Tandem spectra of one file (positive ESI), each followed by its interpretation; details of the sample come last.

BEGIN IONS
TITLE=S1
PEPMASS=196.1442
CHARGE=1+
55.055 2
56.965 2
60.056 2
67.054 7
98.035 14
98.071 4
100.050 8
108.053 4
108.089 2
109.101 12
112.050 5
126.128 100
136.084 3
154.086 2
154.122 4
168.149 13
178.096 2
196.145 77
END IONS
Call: Ion C10H18N3O+, likely [M+H]+ of C10H17N3O; structure open. Estimated probability 0.76. RT 2.7 min.
Peaks:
- 196.145 = C10H18N3O+ precursor
- 168.149 = C9H18N3+
- 154.122 = C9H16NO+
- 126.128 = C8H16N+
- 112.050 = C4H6N3O+
- 109.101 = C8H13+
- 100.050 = C3H6N3O+
- 98.071 = C4H8N3+
- 98.035 = C3H4N3O+
- 67.054 = C5H7+

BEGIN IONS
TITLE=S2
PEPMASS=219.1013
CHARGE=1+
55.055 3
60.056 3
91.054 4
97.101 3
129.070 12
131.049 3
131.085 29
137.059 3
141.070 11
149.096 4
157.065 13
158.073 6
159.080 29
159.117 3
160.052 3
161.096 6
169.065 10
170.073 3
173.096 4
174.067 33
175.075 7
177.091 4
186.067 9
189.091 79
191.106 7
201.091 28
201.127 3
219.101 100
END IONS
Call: Ion formula C13H15O3+; adduct and structure open. Estimated probability 1.00. RT 2.7 min.
Peaks:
- 219.101 = C13H15O3+ precursor
- 201.091 = C13H13O2+
- 191.106 = C12H15O2+
- 189.091 = C12H13O2+
- 186.067 = C12H10O2+•
- 177.091 = C11H13O2+
- 175.075 = C11H11O2+
- 174.067 = C11H10O2+•
- 173.096 = C12H13O+
- 169.065 = C12H9O+
- 161.096 = C11H13O+
- 159.080 = C11H11O+
- 157.065 = C11H9O+
- 149.096 = C10H13O+
- 141.070 = C11H9+
- 131.085 = C10H11+
- 129.070 = C10H9+
- 91.054 = C7H7+

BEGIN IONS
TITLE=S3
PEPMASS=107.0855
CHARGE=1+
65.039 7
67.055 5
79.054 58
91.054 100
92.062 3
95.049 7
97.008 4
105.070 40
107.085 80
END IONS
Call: Ion formula C8H11+; adduct and structure open. Estimated probability 1.00. RT 2.5 min.
Peaks:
- 107.085 = C8H11+ precursor
- 91.054 = C7H7+
- 79.054 = C6H7+
- 67.055 = C5H7+
- 65.039 = C5H5+

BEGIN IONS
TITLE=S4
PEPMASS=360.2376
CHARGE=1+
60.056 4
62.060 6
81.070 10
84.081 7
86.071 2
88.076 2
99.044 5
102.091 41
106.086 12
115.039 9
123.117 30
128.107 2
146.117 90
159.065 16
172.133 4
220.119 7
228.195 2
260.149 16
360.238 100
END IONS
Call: Ion C18H34NO6+, likely [M+H]+ of C18H33NO6; structure open. Estimated probability 0.98. RT 2.5 min.
Peaks:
- 360.238 = C18H34NO6+ precursor
- 260.149 = C12H22NO5+
- 220.119 = C9H18NO5+
- 172.133 = C9H18NO2+
- 159.065 = C7H11O4+
- 146.117 = C7H16NO2+
- 123.117 = C9H15+
- 115.039 = C5H7O3+
- 106.086 = C4H12NO2+
- 102.091 = C5H12NO+
- 99.044 = C5H7O2+
- 84.081 = C5H10N+
- 81.070 = C6H9+
- 62.060 = C2H8NO+
Structure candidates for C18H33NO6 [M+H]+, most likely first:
- COC(=O)CCC(=O)OC1CC(C)(C)N(OCC(C)(C)O)C(C)(C)C1 0.04
- CC(C)(O)CON1C(C)(C)CC(OC(=O)CCCC(=O)O)CC1(C)C 0.03
- CC1(C)CC(O)CC(C)(C)N1CCOCCOC(=O)CCCC(=O)O (in silico) 0.03
- not listed 0.90

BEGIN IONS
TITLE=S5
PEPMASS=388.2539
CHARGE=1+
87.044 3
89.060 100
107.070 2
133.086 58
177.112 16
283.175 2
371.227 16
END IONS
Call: C16H34O9, seen as [M+NH4]+; assigned to Octaethylene glycol, OCCOCCOCCOCCOCCOCCOCCOCCO. Class: Organooxygen compounds. Estimated probability 0.91. RT 2.5 min.
Peaks:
- 371.227 = C16H35O9+
- 177.112 = C8H17O4+ (*CCOCCOCCOCCO)
- 133.086 = C6H13O3+ (*CCOCCOCCO)
- 89.060 = C4H9O2+ (*CCOCCO)
Structure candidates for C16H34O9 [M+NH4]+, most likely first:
- Octaethylene glycol, OCCOCCOCCOCCOCCOCCOCCOCCO 0.91
- not listed 0.09

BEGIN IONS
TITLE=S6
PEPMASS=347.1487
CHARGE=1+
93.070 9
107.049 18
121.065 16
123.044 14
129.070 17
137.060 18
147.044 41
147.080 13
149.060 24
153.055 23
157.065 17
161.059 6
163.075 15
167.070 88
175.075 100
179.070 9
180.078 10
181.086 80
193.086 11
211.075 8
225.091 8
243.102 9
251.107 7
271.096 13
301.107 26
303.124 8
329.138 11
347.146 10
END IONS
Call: Ion formula C19H23O6+; adduct and structure open. Estimated probability 1.00. RT 2.6 min.
Peaks:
- 347.146 = C19H23O6+ precursor
- 329.138 = C19H21O5+
- 301.107 = C17H17O5+
- 271.096 = C16H15O4+
- 251.107 = C17H15O2+
- 243.102 = C15H15O3+
- 225.091 = C15H13O2+
- 211.075 = C14H11O2+
- 193.086 = C11H13O3+
- 181.086 = C10H13O3+
- 179.070 = C10H11O3+
- 175.075 = C11H11O2+
- 167.070 = C9H11O3+
- 163.075 = C10H11O2+
- 161.059 = C10H9O2+
- 157.065 = C11H9O+
- 153.055 = C8H9O3+
- 149.060 = C9H9O2+
- 147.080 = C10H11O+
- 147.044 = C9H7O2+
- 137.060 = C8H9O2+
- 129.070 = C10H9+
- 123.044 = C7H7O2+
- 121.065 = C8H9O+
- 107.049 = C7H7O+
- 93.070 = C7H9+

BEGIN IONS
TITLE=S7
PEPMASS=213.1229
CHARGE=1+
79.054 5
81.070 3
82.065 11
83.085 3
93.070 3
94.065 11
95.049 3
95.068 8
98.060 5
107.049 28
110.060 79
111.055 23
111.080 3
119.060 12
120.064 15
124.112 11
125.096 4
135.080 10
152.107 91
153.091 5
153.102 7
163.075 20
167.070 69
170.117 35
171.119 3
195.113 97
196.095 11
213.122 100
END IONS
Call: Ion C10H17N2O3+, likely [M+H]+ of C10H16N2O3; structure open. Estimated probability 0.84. RT 2.5 min.
Peaks:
- 213.122 = C10H17N2O3+ precursor
- 195.113 = C10H15N2O2+
- 170.117 = C9H16NO2+
- 167.070 = C9H11O3+
- 153.102 = C8H13N2O+
- 153.091 = C9H13O2+
- 152.107 = C9H14NO+
- 135.080 = C9H11O+
- 125.096 = C8H13O+
- 124.112 = C8H14N+
- 119.060 = C7H7N2+
- 111.055 = C5H7N2O+
- 110.060 = C6H8NO+
- 107.049 = C7H7O+
- 98.060 = C5H8NO+
- 94.065 = C6H8N+
- 82.065 = C5H8N+
- 79.054 = C6H7+

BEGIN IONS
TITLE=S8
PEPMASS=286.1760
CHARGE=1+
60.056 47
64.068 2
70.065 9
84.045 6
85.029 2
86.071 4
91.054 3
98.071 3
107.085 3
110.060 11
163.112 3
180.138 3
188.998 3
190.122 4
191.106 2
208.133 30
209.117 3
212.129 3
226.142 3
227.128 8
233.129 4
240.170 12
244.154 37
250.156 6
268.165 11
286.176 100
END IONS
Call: Ion formula C13H24N3O4+; adduct and structure open. Estimated probability 0.94. RT 2.6 min.
Peaks:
- 286.176 = C13H24N3O4+ precursor
- 268.165 = C13H22N3O3+
- 250.156 = C13H20N3O2+
- 244.154 = C12H22NO4+
- 240.170 = C12H22N3O2+
- 233.129 = C13H17N2O2+
- 227.128 = C12H19O4+
- 209.117 = C12H17O3+
- 208.133 = C12H18NO2+
- 191.106 = C12H15O2+
- 190.122 = C12H16NO+
- 180.138 = C11H18NO+
- 163.112 = C11H15O+
- 110.060 = C6H8NO+
- 107.085 = C8H11+
- 98.071 = C4H8N3+
- 91.054 = C7H7+
- 86.071 = C3H8N3+
- 85.029 = C4H5O2+
- 84.045 = C4H6NO+
- 70.065 = C4H8N+

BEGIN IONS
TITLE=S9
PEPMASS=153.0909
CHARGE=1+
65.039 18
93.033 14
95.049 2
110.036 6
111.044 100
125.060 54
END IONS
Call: Ion formula C9H13O2+; adduct and structure open. Estimated probability 1.00. RT 2.5 min.
Peaks:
- 125.060 = C7H9O2+
- 111.044 = C6H7O2+
- 93.033 = C6H5O+
- 65.039 = C5H5+

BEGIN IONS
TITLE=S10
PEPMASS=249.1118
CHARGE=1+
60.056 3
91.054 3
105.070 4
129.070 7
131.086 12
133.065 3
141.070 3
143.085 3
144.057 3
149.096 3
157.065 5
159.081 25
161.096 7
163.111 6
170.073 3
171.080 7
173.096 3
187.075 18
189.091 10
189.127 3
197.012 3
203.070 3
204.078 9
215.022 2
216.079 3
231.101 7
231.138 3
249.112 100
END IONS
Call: Ion formula C14H17O4+; adduct and structure open. Estimated probability 1.00. RT 2.5 min.
Peaks:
- 249.112 = C14H17O4+ precursor
- 231.101 = C14H15O3+
- 204.078 = C12H12O3+•
- 203.070 = C12H11O3+
- 189.091 = C12H13O2+
- 187.075 = C12H11O2+
- 173.096 = C12H13O+
- 171.080 = C12H11O+
- 170.073 = C12H10O+•
- 163.111 = C11H15O+
- 161.096 = C11H13O+
- 159.081 = C11H11O+
- 157.065 = C11H9O+
- 149.096 = C10H13O+
- 144.057 = C10H8O+•
- 143.085 = C11H11+
- 141.070 = C11H9+
- 133.065 = C9H9O+
- 131.086 = C10H11+
- 129.070 = C10H9+
- 105.070 = C8H9+
- 91.054 = C7H7+

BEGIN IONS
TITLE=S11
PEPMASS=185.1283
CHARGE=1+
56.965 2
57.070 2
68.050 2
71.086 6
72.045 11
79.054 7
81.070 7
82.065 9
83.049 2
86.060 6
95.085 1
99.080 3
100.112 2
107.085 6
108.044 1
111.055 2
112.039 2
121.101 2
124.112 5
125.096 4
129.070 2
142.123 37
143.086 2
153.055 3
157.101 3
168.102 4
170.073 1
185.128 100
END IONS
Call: Ion formula C9H17N2O2+; adduct and structure open. Estimated probability 0.95. RT 2.6 min.
Peaks:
- 185.128 = C9H17N2O2+ precursor
- 168.102 = C9H14NO2+
- 142.123 = C8H16NO+
- 125.096 = C8H13O+
- 124.112 = C8H14N+
- 112.039 = C5H6NO2+
- 111.055 = C5H7N2O+
- 107.085 = C8H11+
- 100.112 = C6H14N+
- 99.080 = C6H11O+
- 86.060 = C4H8NO+
- 83.049 = C5H7O+
- 82.065 = C5H8N+
- 81.070 = C6H9+
- 79.054 = C6H7+
- 72.045 = C3H6NO+
- 71.086 = C5H11+
- 68.050 = C4H6N+
- 57.070 = C4H9+

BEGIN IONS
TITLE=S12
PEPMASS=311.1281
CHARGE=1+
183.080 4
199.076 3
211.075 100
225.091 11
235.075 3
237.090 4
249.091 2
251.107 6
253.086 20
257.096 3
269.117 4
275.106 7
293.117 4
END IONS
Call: Ion formula C19H19O4+; adduct and structure open. Estimated probability 1.00. RT 2.5 min.
Peaks:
- 275.106 = C19H15O2+
- 269.117 = C17H17O3+
- 253.086 = C16H13O3+
- 251.107 = C17H15O2+
- 225.091 = C15H13O2+
- 211.075 = C14H11O2+

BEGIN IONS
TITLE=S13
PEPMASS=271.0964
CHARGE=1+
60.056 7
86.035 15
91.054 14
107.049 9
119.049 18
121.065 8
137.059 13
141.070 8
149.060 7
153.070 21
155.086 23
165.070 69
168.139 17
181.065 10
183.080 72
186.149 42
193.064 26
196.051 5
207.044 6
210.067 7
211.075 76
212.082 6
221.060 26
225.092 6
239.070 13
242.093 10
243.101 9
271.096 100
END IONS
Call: Ion C16H15O4+, likely [M+H]+ of C16H14O4; structure open. Class: Stilbenes. Estimated probability 0.92. RT 2.7 min.
Peaks:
- 271.096 = C16H15O4+ precursor
- 243.101 = C15H15O3+
- 242.093 = C15H14O3+•
- 239.070 = C15H11O3+
- 221.060 = C15H9O2+
- 211.075 = C14H11O2+
- 183.080 = C13H11O+
- 181.065 = C13H9O+
- 165.070 = C13H9+
- 155.086 = C12H11+
- 153.070 = C12H9+
- 149.060 = C9H9O2+
- 141.070 = C11H9+
- 137.059 = C8H9O2+
- 121.065 = C8H9O+
- 119.049 = C8H7O+
- 107.049 = C7H7O+
- 91.054 = C7H7+
Structure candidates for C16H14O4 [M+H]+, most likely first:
- COc1cc(C=Cc2ccc(O)c(C=O)c2)ccc1O 0.12
- COc1cc(C=Cc2ccc(O)cc2)cc(C=O)c1O (in silico) 0.05
- not listed 0.83

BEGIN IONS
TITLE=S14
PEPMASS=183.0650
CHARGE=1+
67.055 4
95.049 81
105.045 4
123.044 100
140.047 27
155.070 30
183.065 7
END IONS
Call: [M+H]+, C9H10O4, COc1cc(C=O)cc(OC)c1O, Syringaldehyde [level 2]. (Benzenoids > Phenols). RT 2.6 min.
Peaks:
- 183.065 = C9H11O4+ precursor
- 155.070 = C8H11O3+
- 140.047 = C7H8O3+•
- 123.044 = C7H7O2+
- 95.049 = C6H7O+
- 67.055 = C5H7+

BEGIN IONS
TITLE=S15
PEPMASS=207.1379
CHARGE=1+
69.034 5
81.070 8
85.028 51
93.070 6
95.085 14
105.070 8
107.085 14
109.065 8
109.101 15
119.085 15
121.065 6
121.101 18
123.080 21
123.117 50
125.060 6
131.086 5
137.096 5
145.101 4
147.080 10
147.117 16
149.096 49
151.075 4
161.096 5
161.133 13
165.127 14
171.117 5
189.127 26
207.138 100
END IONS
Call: Ion formula C13H19O2+; adduct and structure open. Estimated probability 0.99. RT 2.7 min.
Peaks:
- 207.138 = C13H19O2+ precursor
- 189.127 = C13H17O+
- 171.117 = C13H15+
- 165.127 = C11H17O+
- 161.133 = C12H17+
- 161.096 = C11H13O+
- 151.075 = C9H11O2+
- 149.096 = C10H13O+
- 147.117 = C11H15+
- 147.080 = C10H11O+
- 145.101 = C11H13+
- 137.096 = C9H13O+
- 131.086 = C10H11+
- 125.060 = C7H9O2+
- 123.117 = C9H15+
- 123.080 = C8H11O+
- 121.101 = C9H13+
- 121.065 = C8H9O+
- 119.085 = C9H11+
- 109.101 = C8H13+
- 109.065 = C7H9O+
- 107.085 = C8H11+
- 105.070 = C8H9+
- 95.085 = C7H11+
- 93.070 = C7H9+
- 85.028 = C4H5O2+
- 81.070 = C6H9+
- 69.034 = C4H5O+

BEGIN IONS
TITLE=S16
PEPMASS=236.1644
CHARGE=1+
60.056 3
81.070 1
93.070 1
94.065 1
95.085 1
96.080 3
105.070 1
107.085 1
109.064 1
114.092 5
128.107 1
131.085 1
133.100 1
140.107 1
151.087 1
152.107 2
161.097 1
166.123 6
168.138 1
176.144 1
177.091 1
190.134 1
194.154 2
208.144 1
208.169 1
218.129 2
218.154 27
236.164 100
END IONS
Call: Ion formula C14H22NO2+; adduct and structure open. Estimated probability 1.00. RT 2.5 min.
Peaks:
- 236.164 = C14H22NO2+ precursor
- 218.154 = C14H20NO+
- 194.154 = C12H20NO+
- 177.091 = C11H13O2+
- 166.123 = C10H16NO+
- 152.107 = C9H14NO+
- 140.107 = C8H14NO+
- 131.085 = C10H11+
- 114.092 = C6H12NO+
- 107.085 = C8H11+
- 96.080 = C6H10N+
- 95.085 = C7H11+
- 81.070 = C6H9+

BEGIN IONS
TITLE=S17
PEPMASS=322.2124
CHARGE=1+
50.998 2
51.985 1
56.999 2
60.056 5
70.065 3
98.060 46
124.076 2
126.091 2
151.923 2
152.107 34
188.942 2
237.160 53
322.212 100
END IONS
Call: Ion C17H28N3O3+, likely [M+H]+ of C17H27N3O3; structure open. Estimated probability 0.72. RT 2.5 min.
Peaks:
- 322.212 = C17H28N3O3+ precursor
- 237.160 = C13H21N2O2+
- 152.107 = C9H14NO+
- 126.091 = C7H12NO+
- 124.076 = C7H10NO+
- 98.060 = C5H8NO+
- 70.065 = C4H8N+

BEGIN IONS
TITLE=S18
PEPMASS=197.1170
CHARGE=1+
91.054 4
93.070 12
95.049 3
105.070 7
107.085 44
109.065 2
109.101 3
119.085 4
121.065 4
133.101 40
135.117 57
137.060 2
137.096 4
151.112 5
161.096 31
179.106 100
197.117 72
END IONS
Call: [M+H]+, C11H16O3, CC1(C)CC(O)CC2(C)OC(=O)C=C12, Loliolide [level 2]. (Benzofurans). RT 2.7 min.
Peaks:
- 197.117 = C11H17O3+ precursor
- 179.106 = C11H15O2+
- 161.096 = C11H13O+
- 151.112 = C10H15O+
- 137.096 = C9H13O+
- 137.060 = C8H9O2+
- 135.117 = C10H15+
- 133.101 = C10H13+
- 121.065 = C8H9O+
- 119.085 = C9H11+
- 109.101 = C8H13+
- 109.065 = C7H9O+
- 107.085 = C8H11+
- 105.070 = C8H9+
- 95.049 = C6H7O+
- 93.070 = C7H9+
- 91.054 = C7H7+

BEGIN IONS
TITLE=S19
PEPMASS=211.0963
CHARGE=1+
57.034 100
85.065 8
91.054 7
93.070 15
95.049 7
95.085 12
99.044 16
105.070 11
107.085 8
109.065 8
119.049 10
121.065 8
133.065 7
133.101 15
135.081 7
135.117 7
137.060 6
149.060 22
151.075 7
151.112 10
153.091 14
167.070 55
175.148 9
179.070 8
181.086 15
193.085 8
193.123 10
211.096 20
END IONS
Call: Ion formula C11H15O4+; adduct and structure open. Estimated probability 1.00. RT 2.7 min.
Peaks:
- 211.096 = C11H15O4+ precursor
- 193.085 = C11H13O3+
- 181.086 = C10H13O3+
- 179.070 = C10H11O3+
- 167.070 = C9H11O3+
- 153.091 = C9H13O2+
- 151.075 = C9H11O2+
- 149.060 = C9H9O2+
- 137.060 = C8H9O2+
- 135.081 = C9H11O+
- 133.101 = C10H13+
- 133.065 = C9H9O+
- 121.065 = C8H9O+
- 119.049 = C8H7O+
- 109.065 = C7H9O+
- 107.085 = C8H11+
- 105.070 = C8H9+
- 99.044 = C5H7O2+
- 95.085 = C7H11+
- 95.049 = C6H7O+
- 93.070 = C7H9+
- 91.054 = C7H7+
- 85.065 = C5H9O+
- 57.034 = C3H5O+

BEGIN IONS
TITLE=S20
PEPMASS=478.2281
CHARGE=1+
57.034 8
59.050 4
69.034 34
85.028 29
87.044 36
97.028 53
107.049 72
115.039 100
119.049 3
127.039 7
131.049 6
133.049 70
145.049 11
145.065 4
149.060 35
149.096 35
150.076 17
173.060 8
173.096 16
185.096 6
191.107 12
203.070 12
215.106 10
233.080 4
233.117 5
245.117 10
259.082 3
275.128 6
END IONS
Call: Level 2: C21H32O11 | [M+NH4]+ | CC(CCc1ccc(O)cc1)OC1OC(COC2OCC(O)(CO)C2O)C(O)C(O)C1O No standard was run, so an isomer is possible. (Lipids and lipid-like molecules / Fatty Acyls). RT 2.7 min.
Peaks:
- 245.117 = C15H17O3+
- 233.117 = C14H17O3+
- 233.080 = C13H13O4+
- 215.106 = C14H15O2+
- 203.070 = C12H11O3+
- 191.107 = C12H15O2+
- 185.096 = C13H13O+
- 173.096 = C12H13O+
- 173.060 = C11H9O2+
- 150.076 = C5H12NO4+
- 149.096 = C10H13O+
- 149.060 = C9H9O2+
- 145.049 = C6H9O4+
- 133.049 = C5H9O4+
- 131.049 = C9H7O+
- 127.039 = C6H7O3+
- 119.049 = C8H7O+
- 115.039 = C5H7O3+
- 107.049 = C7H7O+
- 97.028 = C5H5O2+
- 87.044 = C4H7O2+
- 85.028 = C4H5O2+
- 69.034 = C4H5O+
- 59.050 = C3H7O+
- 57.034 = C3H5O+

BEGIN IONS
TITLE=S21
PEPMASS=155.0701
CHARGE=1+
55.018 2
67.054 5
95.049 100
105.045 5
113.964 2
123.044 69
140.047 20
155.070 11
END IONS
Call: Ion formula C8H11O3+; adduct and structure open. May be an in-source fragment. Estimated probability 1.00. RT 2.7 min.
Peaks:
- 155.070 = C8H11O3+ precursor
- 140.047 = C7H8O3+•
- 123.044 = C7H7O2+
- 95.049 = C6H7O+
- 67.054 = C5H7+

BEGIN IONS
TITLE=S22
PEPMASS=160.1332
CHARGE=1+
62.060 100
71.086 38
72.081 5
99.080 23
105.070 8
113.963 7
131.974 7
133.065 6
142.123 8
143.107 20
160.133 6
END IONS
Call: Ion formula C8H18NO2+; adduct and structure open. Class: Organonitrogen compounds. Estimated probability 1.00. RT 2.5 min.
Peaks:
- 160.133 = C8H18NO2+ precursor
- 143.107 = C8H15O2+
- 142.123 = C8H16NO+
- 99.080 = C6H11O+
- 72.081 = C4H10N+
- 71.086 = C5H11+
- 62.060 = C2H8NO+

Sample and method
Source given for the study: environmental samples
Acquired on: Q Exactive
Run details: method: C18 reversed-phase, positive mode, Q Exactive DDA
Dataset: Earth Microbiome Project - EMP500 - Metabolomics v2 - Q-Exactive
